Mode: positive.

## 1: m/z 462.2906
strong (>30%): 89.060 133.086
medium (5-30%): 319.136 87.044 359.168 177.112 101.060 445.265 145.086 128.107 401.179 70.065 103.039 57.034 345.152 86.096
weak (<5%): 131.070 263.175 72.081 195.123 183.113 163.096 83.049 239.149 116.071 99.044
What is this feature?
Ion C19H44NO11+, likely [M+NH4]+ of C19H40O11; structure open. Estimated probability 0.95. RT 150 s.
Fragment ions: 445.265 = C19H41O11+ (NH3 lost); 177.112 = C8H17O4+; 145.086 = C7H13O3+; 131.070 = C6H11O3+; 103.039 = C4H7O3+; 101.060 = C5H9O2+; 89.060 = C4H9O2+; 87.044 = C4H7O2+; 57.034 = C3H5O+

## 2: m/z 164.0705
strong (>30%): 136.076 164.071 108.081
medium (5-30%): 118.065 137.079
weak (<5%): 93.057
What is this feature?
Ion formula C9H10NO2+; adduct and structure open. Estimated probability 0.99. RT 150 s.
Fragment ions: 164.071 = C9H10NO2+ (precursor); 136.076 = C8H10NO+ (CO lost); 118.065 = C8H8N+ (CH2O2 lost); 108.081 = C7H10N+ (C2O2 lost)

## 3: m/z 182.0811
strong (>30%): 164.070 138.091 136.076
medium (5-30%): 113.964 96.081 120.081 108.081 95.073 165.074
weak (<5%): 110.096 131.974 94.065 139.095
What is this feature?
Ion C9H12NO3+, likely [M+H]+ of C9H11NO3; structure open. Estimated probability 0.92. RT 151 s.
Fragment ions: 164.070 = C9H10NO2+ (H2O lost); 138.091 = C8H12NO+ (CO2 lost); 136.076 = C8H10NO+ (CH2O2 lost); 120.081 = C8H10N+ (CH2O3 lost); 110.096 = C7H12N+ (C2O3 lost); 108.081 = C7H10N+ (C2H2O3 lost); 96.081 = C6H10N+ (C3H2O3 lost)

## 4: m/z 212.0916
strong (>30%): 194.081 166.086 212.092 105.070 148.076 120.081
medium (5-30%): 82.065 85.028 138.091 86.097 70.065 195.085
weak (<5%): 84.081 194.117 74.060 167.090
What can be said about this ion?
Ion C10H14NO4+, likely [M+H]+ of C10H13NO4; structure open. Estimated probability 0.92. RT 151 s.
Fragment ions: 212.092 = C10H14NO4+ (precursor); 194.081 = C10H12NO3+ (H2O lost); 166.086 = C9H12NO2+ (CH2O2 lost); 148.076 = C9H10NO+ (CH2O2 + H2O lost); 138.091 = C8H12NO+ (C2H2O3 lost); 120.081 = C8H10N+ (C2H4O4 lost); 105.070 = C8H9+; 85.028 = C4H5O2+; 84.081 = C5H10N+; 82.065 = C5H8N+; 70.065 = C4H8N+

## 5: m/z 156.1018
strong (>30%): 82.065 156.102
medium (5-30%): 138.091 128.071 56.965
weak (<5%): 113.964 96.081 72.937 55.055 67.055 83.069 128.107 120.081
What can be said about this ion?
Ion formula C8H14NO2+; adduct and structure open. Estimated probability 0.97. RT 151 s.
Fragment ions: 156.102 = C8H14NO2+ (precursor); 138.091 = C8H12NO+ (H2O lost); 128.071 = C6H10NO2+ (C2H4 lost); 96.081 = C6H10N+ (C2H4O2 lost); 82.065 = C5H8N+ (C3H6O2 lost)

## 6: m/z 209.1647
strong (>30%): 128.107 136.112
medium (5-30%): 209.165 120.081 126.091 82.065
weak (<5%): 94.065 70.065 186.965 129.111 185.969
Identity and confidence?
Ion formula C12H21N2O+; adduct and structure open. Estimated probability 0.96. RT 153 s.
Fragment ions: 209.165 = C12H21N2O+ (precursor); 136.112 = C9H14N+ (C3H7NO lost); 128.107 = C7H14NO+ (C5H7N lost); 126.091 = C7H12NO+ (C5H9N lost); 120.081 = C8H10N+ (C4H11NO lost); 94.065 = C6H8N+; 82.065 = C5H8N+; 70.065 = C4H8N+

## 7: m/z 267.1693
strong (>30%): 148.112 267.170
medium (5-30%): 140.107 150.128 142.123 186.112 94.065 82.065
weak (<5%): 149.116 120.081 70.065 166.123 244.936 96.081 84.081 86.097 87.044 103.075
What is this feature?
Best ion formula, uncertain: C14H23N2O3+. Estimated probability 0.83. RT 156 s.
Fragment ions: 267.170 = C14H23N2O3+ (precursor); 186.112 = C9H16NO3+ (C5H7N lost); 166.123 = C10H16NO+; 150.128 = C10H16N+; 148.112 = C10H14N+; 142.123 = C8H16NO+; 140.107 = C8H14NO+; 120.081 = C8H10N+; 96.081 = C6H10N+; 94.065 = C6H8N+; 84.081 = C5H10N+; 82.065 = C5H8N+; 70.065 = C4H8N+

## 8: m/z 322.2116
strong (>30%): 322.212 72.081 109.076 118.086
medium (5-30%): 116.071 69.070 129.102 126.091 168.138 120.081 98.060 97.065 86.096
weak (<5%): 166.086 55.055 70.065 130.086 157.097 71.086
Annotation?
Best ion formula, uncertain: C17H28N3O3+. Estimated probability 0.63. RT 157 s.
Fragment ions: 322.212 = C17H28N3O3+ (precursor); 168.138 = C10H18NO+; 166.086 = C9H12NO2+; 130.086 = C6H12NO2+; 129.102 = C6H13N2O+; 126.091 = C7H12NO+; 120.081 = C8H10N+; 118.086 = C5H12NO2+; 116.071 = C5H10NO2+; 109.076 = C6H9N2+; 98.060 = C5H8NO+; 97.065 = C6H9O+; 86.096 = C5H12N+; 72.081 = C4H10N+; 70.065 = C4H8N+; 69.070 = C5H9+; 55.055 = C4H7+

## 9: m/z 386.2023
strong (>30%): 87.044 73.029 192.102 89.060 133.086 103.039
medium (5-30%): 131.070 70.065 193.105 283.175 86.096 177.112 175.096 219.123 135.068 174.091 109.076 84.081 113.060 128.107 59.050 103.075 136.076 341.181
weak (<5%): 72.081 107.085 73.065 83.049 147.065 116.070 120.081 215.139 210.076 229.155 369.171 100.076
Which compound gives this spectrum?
Ion formula C15H32NO10+; adduct and structure open. Estimated probability 0.94. RT 158 s.
Fragment ions: 341.181 = C14H29O9+ (CH3NO lost); 283.175 = C12H27O7+; 219.123 = C10H19O5+; 210.076 = C10H12NO4+; 192.102 = C11H14NO2+; 177.112 = C8H17O4+; 175.096 = C8H15O4+; 174.091 = C11H12NO+; 147.065 = C6H11O4+; 131.070 = C6H11O3+; 113.060 = C6H9O2+; 107.085 = C8H11+; 103.075 = C5H11O2+; 103.039 = C4H7O3+; 89.060 = C4H9O2+; 87.044 = C4H7O2+; 83.049 = C5H7O+; 73.065 = C4H9O+; 73.029 = C3H5O2+; 59.050 = C3H7O+

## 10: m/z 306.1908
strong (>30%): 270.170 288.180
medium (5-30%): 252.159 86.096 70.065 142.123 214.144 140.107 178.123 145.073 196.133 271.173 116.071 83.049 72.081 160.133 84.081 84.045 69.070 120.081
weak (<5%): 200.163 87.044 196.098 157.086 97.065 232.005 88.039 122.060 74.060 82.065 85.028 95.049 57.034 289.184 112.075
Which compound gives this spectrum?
Ion C14H28NO6+, likely [M+H]+ of C14H27NO6; structure open. Estimated probability 0.98. RT 160 s.
Fragment ions: 288.180 = C14H26NO5+ (H2O lost); 270.170 = C14H24NO4+ (2 H2O lost); 252.159 = C14H22NO3+ (3 H2O lost); 214.144 = C11H20NO3+ (C3H8O3 lost); 196.133 = C11H18NO2+; 178.123 = C11H16NO+; 160.133 = C8H18NO2+; 142.123 = C8H16NO+; 140.107 = C8H14NO+; 120.081 = C8H10N+; 116.071 = C5H10NO2+; 87.044 = C4H7O2+; 86.096 = C5H12N+; 84.081 = C5H10N+; 84.045 = C4H6NO+; 83.049 = C5H7O+; 72.081 = C4H10N+; 70.065 = C4H8N+; 69.070 = C5H9+

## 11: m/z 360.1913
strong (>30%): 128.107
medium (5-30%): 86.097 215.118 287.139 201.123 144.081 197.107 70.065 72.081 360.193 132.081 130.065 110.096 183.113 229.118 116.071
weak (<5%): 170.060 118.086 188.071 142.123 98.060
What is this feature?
Ion C19H26N3O4+, likely [M+H]+ of C19H25N3O4; structure open. Likely class: Carboxylic acids and derivatives. Estimated probability 0.95. RT 164 s.
Fragment ions: 360.193 = C19H26N3O4+ (precursor); 287.139 = C16H19N2O3+ (C3H7NO lost); 229.118 = C10H17N2O4+; 215.118 = C13H15N2O+; 201.123 = C9H17N2O3+; 197.107 = C13H13N2+; 183.113 = C9H15N2O2+; 170.060 = C11H8NO+; 144.081 = C10H10N+; 132.081 = C9H10N+; 130.065 = C9H8N+; 128.107 = C7H14NO+; 116.071 = C5H10NO2+; 110.096 = C7H12N+; 86.097 = C5H12N+; 72.081 = C4H10N+; 70.065 = C4H8N+

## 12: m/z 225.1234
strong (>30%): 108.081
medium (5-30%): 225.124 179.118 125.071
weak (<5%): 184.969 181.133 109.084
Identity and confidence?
Ion C11H17N2O3+, likely [M+H]+ of C11H16N2O3; structure open. Estimated probability 0.90. RT 168 s.
Fragment ions: 225.124 = C11H17N2O3+ (precursor); 181.133 = C10H17N2O+ (CO2 lost); 179.118 = C10H15N2O+ (CH2O2 lost); 125.071 = C6H9N2O+; 108.081 = C7H10N+

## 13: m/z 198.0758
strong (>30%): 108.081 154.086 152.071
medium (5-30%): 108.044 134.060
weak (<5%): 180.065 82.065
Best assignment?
Ion C9H12NO4+, likely [M+H]+ of C9H11NO4; structure open. Estimated probability 0.98. RT 171 s.
Candidates for C9H11NO4 [M+H]+, with the chance of each: 1-(1-carboxyethyl)-5-methylpyrrole-2-carboxylic acid, Cc1ccc(C(=O)O)n1C(C)C(=O)O (0.27); 1-(1-carboxyethyl)-2-methylpyrrole-3-carboxylic acid, Cc1c(C(=O)O)ccn1C(C)C(=O)O (0.05); 2-(1-carboxyethyl)-1-methylpyrrole-3-carboxylic acid, CC(C(=O)O)c1c(C(=O)O)ccn1C (0.04); none of these (0.64)
Fragment ions: 154.086 = C8H12NO2+ (CO2 lost); 152.071 = C8H10NO2+ (CH2O2 lost); 134.060 = C8H8NO+ (CH2O2 + H2O lost); 108.081 = C7H10N+ (C2H2O4 lost); 108.044 = C6H6NO+ (C3H6O3 lost)

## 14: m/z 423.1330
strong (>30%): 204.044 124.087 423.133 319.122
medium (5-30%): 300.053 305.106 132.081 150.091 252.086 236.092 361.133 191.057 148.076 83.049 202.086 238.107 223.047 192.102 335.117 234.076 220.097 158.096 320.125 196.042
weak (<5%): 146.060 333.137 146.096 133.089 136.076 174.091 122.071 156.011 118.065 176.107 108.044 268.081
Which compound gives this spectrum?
Ion C18H23N4O6S+, likely [M+H]+ of C18H22N4O6S; structure open. Estimated probability 0.93. RT 173 s.
Fragment ions: 423.133 = C18H23N4O6S+ (precursor); 361.133 = C17H21N4O3S+ (CH2O3 lost); 335.117 = C15H19N4O3S+ (C3H4O3 lost); 333.137 = C16H21N4O2S+ (C2H2O4 lost); 300.053 = C12H14NO6S+; 252.086 = C12H14NO5+; 238.107 = C12H16NO4+; 236.092 = C12H14NO4+; 234.076 = C12H12NO4+; 220.097 = C12H14NO3+; 202.086 = C12H12NO2+; 196.042 = C9H10NO2S+; 192.102 = C11H14NO2+; 174.091 = C11H12NO+; 158.096 = C11H12N+; 150.091 = C9H12NO+; 148.076 = C9H10NO+; 146.096 = C10H12N+; 146.060 = C9H8NO+; 136.076 = C8H10NO+; 132.081 = C9H10N+; 124.087 = C6H10N3+; 122.071 = C6H8N3+; 83.049 = C5H7O+

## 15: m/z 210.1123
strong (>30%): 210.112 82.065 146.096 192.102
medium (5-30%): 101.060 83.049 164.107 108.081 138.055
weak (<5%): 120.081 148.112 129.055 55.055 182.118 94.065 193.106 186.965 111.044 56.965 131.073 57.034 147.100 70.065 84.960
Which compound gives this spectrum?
Ion C11H16NO3+, likely [M+H]+ of C11H15NO3; structure open. Estimated probability 0.91. RT 173 s.
Fragment ions: 210.112 = C11H16NO3+ (precursor); 192.102 = C11H14NO2+ (H2O lost); 182.118 = C10H16NO2+ (CO lost); 164.107 = C10H14NO+ (CH2O2 lost); 148.112 = C10H14N+ (CH2O3 lost); 146.096 = C10H12N+ (CH2O2 + H2O lost); 138.055 = C7H8NO2+ (C4H8O lost); 129.055 = C6H9O3+ (C5H7N lost); 120.081 = C8H10N+ (C3H6O3 lost); 111.044 = C6H7O2+ (C5H9NO lost); 108.081 = C7H10N+; 101.060 = C5H9O2+; 94.065 = C6H8N+; 83.049 = C5H7O+; 82.065 = C5H8N+; 55.055 = C4H7+

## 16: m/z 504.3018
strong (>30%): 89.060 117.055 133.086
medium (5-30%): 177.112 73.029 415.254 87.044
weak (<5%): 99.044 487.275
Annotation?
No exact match. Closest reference: undecaethylene glycol, OCCOCCOCCOCCOCCOCCOCCOCCOCCOCCOCCO ([M+NH4]+ 520.3328), shifted by -16.0313 (-CH4). That gives C21H42O12 ([M+NH4]+). The formula is firmer than the structure. RT 174 s.
Fragment ions: 487.275 = C21H43O12+ (NH3 lost); 177.112 = C8H17O4+; 117.055 = C5H9O3+; 89.060 = C4H9O2+; 87.044 = C4H7O2+; 73.029 = C3H5O2+

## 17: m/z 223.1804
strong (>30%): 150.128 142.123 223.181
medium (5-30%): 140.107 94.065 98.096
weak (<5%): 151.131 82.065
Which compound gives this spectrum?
Ion formula C13H23N2O+; adduct and structure open. Estimated probability 0.98. RT 176 s.
Fragment ions: 223.181 = C13H23N2O+ (precursor); 150.128 = C10H16N+ (C3H7NO lost); 142.123 = C8H16NO+ (C5H7N lost); 140.107 = C8H14NO+ (C5H9N lost); 98.096 = C6H12N+; 94.065 = C6H8N+

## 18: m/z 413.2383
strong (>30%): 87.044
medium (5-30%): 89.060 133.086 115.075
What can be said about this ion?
Ion C18H37O10+, likely [M+H]+ of C18H36O10; structure open. Estimated probability 0.97. RT 176 s.
Candidates for C18H36O10 [M+H]+, with the chance of each: CC(=O)OCCOCCOCCOCCOCCOCCOCCOCCO (in silico) (0.15); OCCOCCOCCOC=COCCOCCOCCOCCOCCO (0.08); COC(=O)CCOCCOCCOCCOCCOCCOCCOCCO (0.07); none of these (0.70)
Fragment ions: 115.075 = C6H11O2+; 89.060 = C4H9O2+; 87.044 = C4H7O2+

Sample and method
Species: Homo sapiens
Mass spectrometer: Q Exactive
Study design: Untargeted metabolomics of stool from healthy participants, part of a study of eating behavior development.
Method: C18 RP-UHPLC, Q Exactive, positive mode
Clinical group: healthy
Extract: ethanol-water (9:1)
Material: stool
Dataset: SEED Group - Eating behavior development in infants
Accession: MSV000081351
